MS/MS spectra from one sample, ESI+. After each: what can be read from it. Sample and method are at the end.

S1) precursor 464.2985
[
81.0700: 1 C6H9+
95.0856: 1 C7H11+
136.0619: 1
236.1635: 1
251.1260: 1 C12H20NaO4+
332.2204: 2 C18H31NNaO3+
333.2034: 3 C18H30NaO4+
347.2147: 1
351.2144: 16 C18H32NaO5+
352.2183: 2
366.2255: 1 C18H33NNaO5+ loss of C6H10O
379.2470: 1 C22H35O5+ loss of C2H8NNaO
446.2896: 4
464.2992: 100 C24H43NNaO6+ (precursor)
]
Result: Ion C24H43NNaO6+, likely [M+Na]+ of C24H43NO6; structure open. Estimated probability 0.91. Retention time: 4.1 min. Collision energy 30.

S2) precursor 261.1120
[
81.0699: 31 C6H9+
95.0855: 30 C7H11+
107.0855: 23 C8H11+
121.1013: 32 C9H13+
135.1169: 33
169.1014: 52 C13H13+ loss of C2H4O4
179.0859: 43 C14H11+ loss of CH6O4
189.0548: 60 C11H9O3+ loss of C4H8O
197.0963: 84 C14H13O+ loss of CH2O2 + H2O
225.0912: 100 C15H13O2+ loss of 2 H2O
231.1016: 100 C14H15O3+ loss of CH2O
243.1018: 86 C15H15O3+ loss of H2O
243.2108: 74
261.1128: 40 C15H17O4+ (precursor)
]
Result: Composition C15H17O4+; not identified further. Estimated probability 1.00. Retention time: 4.1 min. Collision energy 30.

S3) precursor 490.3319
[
105.0698: 10 C8H9+
119.0856: 18 C9H11+
121.1013: 15 C9H13+
128.0707: 31 C6H10NO2+
133.1014: 10 C10H13+
145.1012: 17 C11H13+
152.0569: 11
154.0865: 11 C8H12NO2+
157.1013: 12 C12H13+
194.1181: 14 C11H16NO2+
380.2587: 24 C25H34NO2+
398.2694: 57 C25H36NO3+ loss of C7H8
472.3214: 33 C32H42NO2+ loss of H2O
490.3299: 100 C32H44NO3+ (precursor)
]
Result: Level 4: C32H44NO3+. Retention time: 4.1 min. Collision energy 30.

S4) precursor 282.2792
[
60.0444: 16 C2H6NO+
67.0543: 6 C5H7+
69.0699: 6 C5H9+
81.0699: 8 C6H9+
83.0856: 5 C6H11+
93.0699: 4 C7H9+
95.0856: 8 C7H11+
107.0855: 4 C8H11+
109.1012: 4 C8H13+
121.1013: 6 C9H13+
135.1170: 3 C10H15+
255.0655: 4
264.2689: 4 C18H34N+ loss of H2O
282.2792: 100 C18H36NO+ (precursor)
]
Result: Composition C18H36NO+; not identified further. Estimated probability 1.00. Retention time: 4.1 min. Collision energy 30.

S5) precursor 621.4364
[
71.0492: 44 C4H7O+
85.0285: 100 C4H5O2+
95.0856: 31 C7H11+
109.1013: 19 C8H13+
121.1010: 19 C9H13+
129.0548: 32 C6H9O3+
201.1635: 19 C15H21+
203.1795: 18 C15H23+
421.3456: 29
422.3507: 36
439.3580: 54 C30H47O2+
440.3609: 61
457.3698: 24
458.3709: 25
]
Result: Ion C36H61O8+, likely [M+H]+ of C36H60O8; structure open. Estimated probability 0.94. Retention time: 4.1 min. Collision energy 30.

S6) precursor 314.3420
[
57.0699: 1 C4H9+
60.0444: 2 C2H6NO+
67.0543: 1 C5H7+
69.0700: 1 C5H9+
71.0855: 1 C5H11+
81.0698: 1 C6H9+
95.0855: 1 C7H11+
109.1011: 1 C8H13+
121.1010: 1
174.1855: 2 C10H24NO+
202.2168: 1 C12H28NO+
258.2795: 3 C16H36NO+ loss of C4H8
279.2312: 1
314.3419: 100 C20H44NO+ (precursor)
]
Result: Tentative composition C20H44NO+. Estimated probability 0.69. Retention time: 4.1 min. Collision energy 30.

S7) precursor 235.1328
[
67.0543: 13 C5H7+
79.0543: 15 C6H7+
81.0699: 13 C6H9+
93.0699: 46 C7H9+
95.0855: 14 C7H11+
107.0855: 25 C8H11+
119.0856: 15 C9H11+
121.1012: 34 C9H13+
133.1012: 15 C10H13+
157.1013: 14 C12H13+ loss of C2H6O3
159.1170: 13 C12H15+ loss of C2H4O3
175.1119: 16 C12H15O+ loss of C2H4O2
189.1277: 12 C13H17O+ loss of CH2O2
235.1335: 100 C14H19O3+ (precursor)
]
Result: Composition C14H19O3+; not identified further. Estimated probability 0.99. Retention time: 4.1 min. Collision energy 30.

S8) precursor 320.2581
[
60.0444: 75 C2H6NO+
62.0601: 71 C2H8NO+
81.0699: 26 C6H9+
93.0700: 16 C7H9+
95.0856: 18 C7H11+
107.0854: 18 C8H11+
119.0854: 16 C9H11+
121.1010: 15 C9H13+
133.1012: 17 C10H13+
147.1169: 16 C11H15+
205.1595: 18 C14H21O+
275.2008: 100 C18H27O2+ loss of C2H7N
301.2927: 17
320.2587: 35 C20H34NO2+ (precursor)
]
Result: Lipid: NAE 18:4 (C20H33NO2, [M+H]+). Retention time: 4.2 min. Collision energy 30.

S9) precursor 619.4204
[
95.0855: 10 C7H11+
109.1011: 21 C8H13+
121.1012: 11 C9H13+
123.1169: 10 C9H15+
127.1118: 11 C8H15O+
135.1169: 10 C10H15+
175.1482: 8 C13H19+
177.1639: 10 C13H21+
195.1742: 12 C13H23O+
229.1952: 16 C17H25+
231.2108: 27 C17H27+
425.3781: 100 C30H49O+
426.3815: 17
432.3112: 8
]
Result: Composition C36H59O8+; not identified further. Estimated probability 0.99. Retention time: 4.2 min. Collision energy 30.

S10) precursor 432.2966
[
136.0618: 100 C5H6N5+
316.2850: 4
414.2864: 4
432.2969: 66 C23H38N5O3+ (precursor)
]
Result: Ion C23H38N5O3+, likely [M+H]+ of C23H37N5O3; structure open. Estimated probability 0.90. Retention time: 4.2 min. Collision energy 30.
Chance of each structure for C23H37N5O3 [M+H]+: 10-(6-aminopurin-9-yl)-8-oxooctadecanoic acid, CCCCCCCCC(CC(=O)CCCCCCC(=O)O)n1cnc2c(N)ncnc21, p=0.06; O=C(O)CCCCCCCCCCCCCCCCC(=O)Nc1ncnc2nc[nH]c12 (in silico), p=0.06; 9-(6-aminopurin-9-yl)-8-oxooctadecanoic acid, CCCCCCCCCC(C(=O)CCCCCCC(=O)O)n1cnc2c(N)ncnc21, p=0.03; something else, p=0.85

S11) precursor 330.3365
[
57.0699: 2 C4H9+
70.0652: 2
71.0856: 1 C5H11+
85.1011: 1 C6H13+
88.0757: 4
102.0913: 1
106.0863: 5
270.0529: 1
312.3264: 4 C20H42NO+ loss of H2O
313.3295: 2
315.0502: 2
316.0578: 1
330.3368: 100 C20H44NO2+ (precursor)
]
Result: Composition C20H44NO2+; not identified further. Estimated probability 1.00. Retention time: 4.2 min. Collision energy 30.

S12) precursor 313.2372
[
67.0543: 43 C5H7+
81.0699: 71 C6H9+
83.0855: 37 C6H11+
93.0699: 39 C7H9+
95.0855: 91 C7H11+
107.0856: 37 C8H11+
109.1012: 39 C8H13+
121.1013: 44 C9H13+
135.1171: 39 C10H15+
147.1172: 32 C11H15+
149.1327: 31 C11H17+
277.2164: 100 C18H29O2+ loss of 2 H2O
278.2197: 57
295.2275: 32 C18H31O3+ loss of H2O
]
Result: Composition C18H33O4+; not identified further. Estimated probability 1.00. Retention time: 4.2 min. Collision energy 30.

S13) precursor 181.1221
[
67.0543: 8 C5H7+
79.0543: 6 C6H7+
81.0699: 6 C6H9+
83.0492: 6 C5H7O+ loss of C6H10O
93.0699: 10 C7H9+ loss of C4H8O2
95.0856: 6 C7H11+ loss of C4H6O2
97.0648: 6 C6H9O+ loss of C5H8O
107.0855: 10 C8H11+ loss of C3H6O2
121.1012: 8 C9H13+ loss of C2H4O2
125.0598: 27 C7H9O2+ loss of C4H8
135.1169: 19 C10H15+ loss of CH2O2
145.1013: 7 C11H13+ loss of 2 H2O
163.1119: 30 C11H15O+ loss of H2O
181.1223: 100 C11H17O2+ (precursor)
]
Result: Composition C11H17O2+; not identified further. Estimated probability 1.00. Retention time: 4.2 min. Collision energy 30.

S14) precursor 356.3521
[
55.0543: 1 C4H7+
69.0699: 1 C5H9+
70.0652: 1 C4H8N+
83.0855: 1 C6H11+
88.0757: 3 C4H10NO+
102.0912: 1 C5H12NO+
106.0862: 3 C4H12NO2+
338.3422: 3 C22H44NO+ loss of H2O
356.3522: 100 C22H46NO2+ (precursor)
]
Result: Composition C22H46NO2+; not identified further. Estimated probability 1.00. Retention time: 4.2 min. Collision energy 30.

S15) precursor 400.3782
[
70.0652: 1
88.0757: 6 C4H10NO+
102.0914: 2 C5H12NO+
317.0656: 2
338.3420: 23 C22H44NO+ loss of C2H6O2
339.3450: 3
382.3684: 2 C24H48NO2+ loss of H2O
400.3785: 100 C24H50NO3+ (precursor)
]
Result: Ion C24H50NO3+, likely [M+H]+ of C24H49NO3; structure open. Estimated probability 0.89. Retention time: 4.3 min. Collision energy 30.
Chance of each structure for C24H49NO3 [M+H]+: CCCCCCCCC=CCCCCCCCCN(CCO)CCOCCO, p=0.46; something else, p=0.54

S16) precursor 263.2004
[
67.0542: 48 C5H7+
81.0699: 80 C6H9+
93.0698: 70 C7H9+
95.0855: 88 C7H11+
107.0855: 45 C8H11+
109.1011: 56 C8H13+
119.0856: 44 C9H11+
121.1012: 100 C9H13+
133.1012: 58 C10H13+
135.1168: 37 C10H15+
175.1482: 32 C13H19+ loss of C4H8O2
217.1592: 28 C15H21O+ loss of C2H6O
245.2263: 98
263.2008: 70 C17H27O2+ (precursor)
]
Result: Composition C17H27O2+; not identified further. Likely class: Fatty Acyls. Estimated probability 1.00. Retention time: 4.3 min. Collision energy 30.

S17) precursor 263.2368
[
67.0543: 29 C5H7+
79.0543: 16 C6H7+
81.0699: 46 C6H9+
93.0699: 37 C7H9+
95.0855: 47 C7H11+
107.0856: 25 C8H11+
109.1013: 32 C8H13+
119.0856: 25 C9H11+
121.1012: 52 C9H13+
123.1170: 17 C9H15+
133.1013: 30 C10H13+
135.1169: 23 C10H15+
245.2265: 57 C18H29+ loss of H2O
263.2375: 100 C18H31O+ (precursor)
]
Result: Composition C18H31O+; not identified further. Likely class: Fatty Acyls. Estimated probability 1.00. Retention time: 4.3 min. Collision energy 30.

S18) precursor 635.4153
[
81.0701: 12 C6H9+
95.0856: 19 C7H11+
109.1014: 20 C8H13+
119.0858: 13 C9H11+
121.1018: 20 C9H13+
133.1013: 14 C10H13+
135.1171: 13 C10H15+
141.0185: 35 C6H5O4+
175.1487: 15 C13H19+
203.1802: 17 C15H23+
229.1958: 11 C17H25+
423.3626: 37 C30H47O+
441.3740: 37 C30H49O2+
635.4173: 100 C36H59O9+ (precursor)
]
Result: Ion C36H59O9+, likely [M+H]+ of C36H58O9; structure open. Estimated probability 0.87. Retention time: 4.3 min. Collision energy 30.
Chance of each structure for C36H58O9 [M+H]+: soyasapogenol B 3-O-beta-glucuronide, CC1(C)CC(O)C2(C)CCC3(C)C(=CCC4C5(C)CCC(OC6OC(C(=O)O)C(O)C(O)C6O)C(C)(CO)C5CCC43C)C2C1, p=0.17; something else, p=0.83

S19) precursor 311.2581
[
67.0543: 58 C5H7+
69.0700: 49 C5H9+
81.0699: 100 C6H9+
93.0699: 39 C7H9+
95.0855: 91 C7H11+
107.0856: 41 C8H11+
109.1012: 68 C8H13+
121.1013: 51 C9H13+
123.1169: 35 C9H15+
133.1012: 44 C10H13+
261.2216: 39 C18H29O+ loss of CH6O2
279.2322: 95 C18H31O2+ loss of CH4O
293.2105: 85
293.2485: 41 C19H33O2+ loss of H2O
]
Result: Composition C19H35O3+; not identified further. Estimated probability 1.00. Retention time: 4.3 min. Collision energy 30.

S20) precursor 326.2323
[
67.0542: 61 C5H7+
69.0699: 37 C5H9+
74.0601: 100 C3H8NO+
81.0699: 92 C6H9+
83.0856: 35 C6H11+
85.1012: 49 C6H13+
93.0696: 37 C7H9+
95.0855: 86 C7H11+
107.0856: 44 C8H11+
109.1011: 62 C8H13+
113.0963: 60 C7H13O+
121.1012: 45 C9H13+
133.1012: 55 C10H13+
279.2315: 55
]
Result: Composition C18H32NO4+; not identified further. Estimated probability 0.98. Retention time: 4.3 min. Collision energy 30.

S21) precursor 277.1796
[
67.0543: 37 C5H7+
69.0700: 27 C5H9+
79.0542: 39 C6H7+
81.0699: 59 C6H9+
93.0699: 81 C7H9+
95.0856: 50 C7H11+
107.0856: 65 C8H11+
109.1012: 32 C8H13+
121.1012: 65 C9H13+
133.1014: 29 C10H13+
135.1169: 80 C10H15+
137.0598: 100 C8H9O2+
149.1327: 47 C11H17+
259.2058: 26
]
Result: Composition C17H25O3+; not identified further. Estimated probability 1.00. Retention time: 4.3 min. Collision energy 30.
Chance of each structure for C17H24O3 [M+H]+: shogaol, CCCCCC=CC(=O)CCc1ccc(O)c(OC)c1, p=0.15; something else, p=0.85

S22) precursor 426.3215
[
86.0600: 12 C4H8NO+
86.0965: 12 C5H12N+
95.0855: 9 C7H11+
109.1012: 16 C8H13+
116.1070: 20 C6H14NO+
123.1169: 8 C9H15+
214.1804: 58 C12H24NO2+
215.1808: 9
229.1952: 14 C17H25+
231.2109: 10 C17H27+
310.2380: 18 C18H32NO3+
328.2484: 100 C18H34NO4+ loss of C6H10O
329.2514: 10
426.3193: 11 C24H44NO5+ (precursor)
]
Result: Tentative composition C24H44NO5+. Estimated probability 0.70. Retention time: 4.3 min. Collision energy 30.

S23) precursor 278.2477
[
67.0543: 64 C5H7+
81.0699: 100 C6H9+
93.0700: 43 C7H9+
95.0855: 92 C7H11+
107.0856: 40 C8H11+
109.1012: 58 C8H13+
121.1012: 44 C9H13+
123.1169: 36 C9H15+
135.1170: 49 C10H15+
149.1326: 34 C11H17+
163.1483: 27 C12H19+
243.2111: 43 C18H27+ loss of H2O + NH3
261.2216: 87 C18H29O+ loss of NH3
278.2491: 46 C18H32NO+ (precursor)
]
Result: Composition C18H32NO+; not identified further. Estimated probability 0.96. Retention time: 4.4 min. Collision energy 30.

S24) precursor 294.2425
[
67.0543: 40 C5H7+
69.0699: 29 C5H9+
71.0856: 47 C5H11+
79.0543: 28 C6H7+
81.0699: 61 C6H9+
93.0698: 40 C7H9+
95.0856: 46 C7H11+
99.0805: 37 C6H11O+
107.0856: 35 C8H11+
109.1012: 33 C8H13+
121.1015: 36 C9H13+
179.1432: 38 C12H19O+
275.2008: 34
277.2164: 100 C18H29O2+ loss of NH3
]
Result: Composition C18H32NO2+; not identified further. May be an in-source fragment. Estimated probability 1.00. Retention time: 4.4 min. Collision energy 30.

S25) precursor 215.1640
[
55.0543: 9 C4H7+
67.0543: 53 C5H7+
71.0492: 18 C4H7O+
81.0699: 100 C6H9+
85.0648: 26 C5H9O+
91.0542: 8 C7H7+
107.0855: 8 C8H11+
109.1012: 12 C8H13+
123.1169: 38 C9H15+ loss of C3H8O3
133.1013: 28 C10H13+ loss of C2H10O3
151.1119: 17 C10H15O+ loss of C2H8O2
159.1172: 11
169.1223: 22 C10H17O2+ loss of C2H6O
187.1327: 34 C10H19O3+ loss of C2H4
]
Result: Composition C12H23O3+; not identified further. Estimated probability 1.00. Retention time: 4.4 min. Collision energy 30.

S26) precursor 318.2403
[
60.0444: 54 C2H6NO+
61.0477: 4
81.0699: 4 C6H9+
95.0494: 2 C6H7O+
95.0856: 4 C7H11+
97.1011: 3 C7H13+
135.0806: 3 C9H11O+
256.2636: 10
273.1847: 5
281.2668: 5
282.2792: 9
299.2787: 4
300.2897: 11
318.2410: 100 C18H33NNaO2+ (precursor)
]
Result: Composition C18H33NNaO2+; not identified further. Another ion of the same compound would help confirm this. Estimated probability 0.98. Retention time: 4.4 min. Collision energy 30.

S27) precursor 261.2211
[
67.0543: 12 C5H7+
79.0543: 13 C6H7+
81.0700: 19 C6H9+
93.0700: 24 C7H9+
95.0855: 20 C7H11+
107.0856: 22 C8H11+
121.1013: 25 C9H13+
135.1170: 20 C10H15+
145.1014: 10 C11H13+
147.1172: 11 C11H15+
149.1328: 17 C11H17+
163.1484: 15 C12H19+ loss of C6H10O
243.2110: 39 C18H27+ loss of H2O
261.2209: 100 C18H29O+ (precursor)
]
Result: Composition C18H29O+; not identified further. Estimated probability 1.00. Co-elutes with S23, which gives this ion as a fragment: possibly formed in the source. Retention time: 4.4 min. Collision energy 30.

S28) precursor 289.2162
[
69.0699: 9 C5H9+
81.0699: 13 C6H9+
91.0543: 10 C7H7+
95.0855: 10 C7H11+
105.0699: 17 C8H9+
119.0856: 22 C9H11+
133.1012: 22 C10H13+
145.1013: 13 C11H13+
147.1170: 23 C11H15+
159.1170: 15 C12H15+
161.1327: 10 C12H17+
173.1326: 9 C13H17+
257.1905: 14 C18H25O+ loss of CH4O
289.2163: 100 C19H29O2+ (precursor)
]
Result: Composition C19H29O2+; not identified further. Estimated probability 1.00. Retention time: 4.4 min. Collision energy 30.

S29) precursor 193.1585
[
93.0699: 13 C7H9+
95.0492: 10 C6H7O+ loss of C7H14
95.0856: 12 C7H11+ loss of C6H10O
107.0856: 15 C8H11+ loss of C5H10O
109.0648: 36 C7H9O+ loss of C6H12
109.1013: 9 C8H13+ loss of C5H8O
119.0856: 16 C9H11+ loss of C4H10O
123.1170: 13 C9H15+ loss of C4H6O
133.1013: 22 C10H13+ loss of C3H8O
135.1169: 22 C10H15+ loss of C3H6O
137.0962: 10 C9H13O+ loss of C4H8
149.1325: 9 C11H17+ loss of C2H4O
175.1483: 41 C13H19+ loss of H2O
193.1586: 100 C13H21O+ (precursor)
]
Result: Level 3: related to the [M+H-2H2O]+ ion of 12-Hydroxy lauric acid, O=C(O)CCCCCCCCCCCO, with +C (+12.0000 Da). (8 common, 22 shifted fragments) Ion formula C13H21O+. The link is tentative. Retention time: 4.4 min. Collision energy 30.

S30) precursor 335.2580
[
81.0699: 26 C6H9+
93.0699: 30 C7H9+
95.0856: 23 C7H11+
107.0856: 30 C8H11+
119.0855: 24 C9H11+
121.1012: 33 C9H13+
133.1013: 35 C10H13+
135.1168: 48 C10H15+
147.1170: 39 C11H15+
149.1325: 34 C11H17+
161.1327: 27 C12H17+
241.1953: 27 C18H25+ loss of C3H10O3
259.2058: 100 C18H27O+ loss of C3H8O2
335.2592: 80 C21H35O3+ (precursor)
]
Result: Composition C21H35O3+; not identified further. Estimated probability 1.00. Retention time: 4.5 min. Collision energy 30.

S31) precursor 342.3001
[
60.0444: 100 C2H6NO+
61.0477: 5
67.0543: 6 C5H7+
69.0699: 5 C5H9+
81.0699: 10 C6H9+
88.0757: 76 C4H10NO+
89.0789: 6
95.0856: 10 C7H11+
109.1012: 5 C8H13+
280.2639: 24 C18H34NO+ loss of C2H6O2
281.2670: 13
298.2742: 26 C18H36NO2+ loss of C2H4O
299.2776: 15
342.2997: 34 C20H40NO3+ (precursor)
]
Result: Tentative composition C20H40NO3+. Estimated probability 0.81. Retention time: 4.5 min. Collision energy 30.

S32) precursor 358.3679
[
57.0699: 2 C4H9+
70.0652: 2
71.0855: 1 C5H11+
88.0757: 4
102.0914: 1
106.0863: 4
340.3575: 4 C22H46NO+ loss of H2O
341.3612: 3
358.3679: 100 C22H48NO2+ (precursor)
]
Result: Composition C22H48NO2+; not identified further. Estimated probability 1.00. Retention time: 4.5 min. Collision energy 30.

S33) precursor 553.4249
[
67.0544: 4 C5H7+
81.0699: 6 C6H9+
95.0855: 7 C7H11+
107.0854: 3 C8H11+
109.1013: 4 C8H13+
119.0855: 3 C9H11+
133.1012: 4 C10H13+
145.1013: 4 C11H13+
159.1169: 4 C12H15+
185.1321: 4 C14H17+
369.2787: 4 C25H37O2+
517.4052: 5 C36H53O2+ loss of 2 H2O
535.4146: 9 C36H55O3+ loss of H2O
553.4254: 100 C36H57O4+ (precursor)
]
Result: Tentative composition C36H57O4+. Estimated probability 0.78. Retention time: 4.5 min. Collision energy 30.

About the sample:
Organism: Medicago sativa (alfalfa silage)
Acquired on: Thermo Orbitrap Exploris 120
Treatment: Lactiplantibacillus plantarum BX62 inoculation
Method: positive mode
Material: alfalfa silage
Run details: chromatography: Reversed phase; Phenomenex Kinetex HILIC (50 x 2.1 mm, 2.6 μm); factor: BX62 inoculation; sample source: BX62 Silage
Study: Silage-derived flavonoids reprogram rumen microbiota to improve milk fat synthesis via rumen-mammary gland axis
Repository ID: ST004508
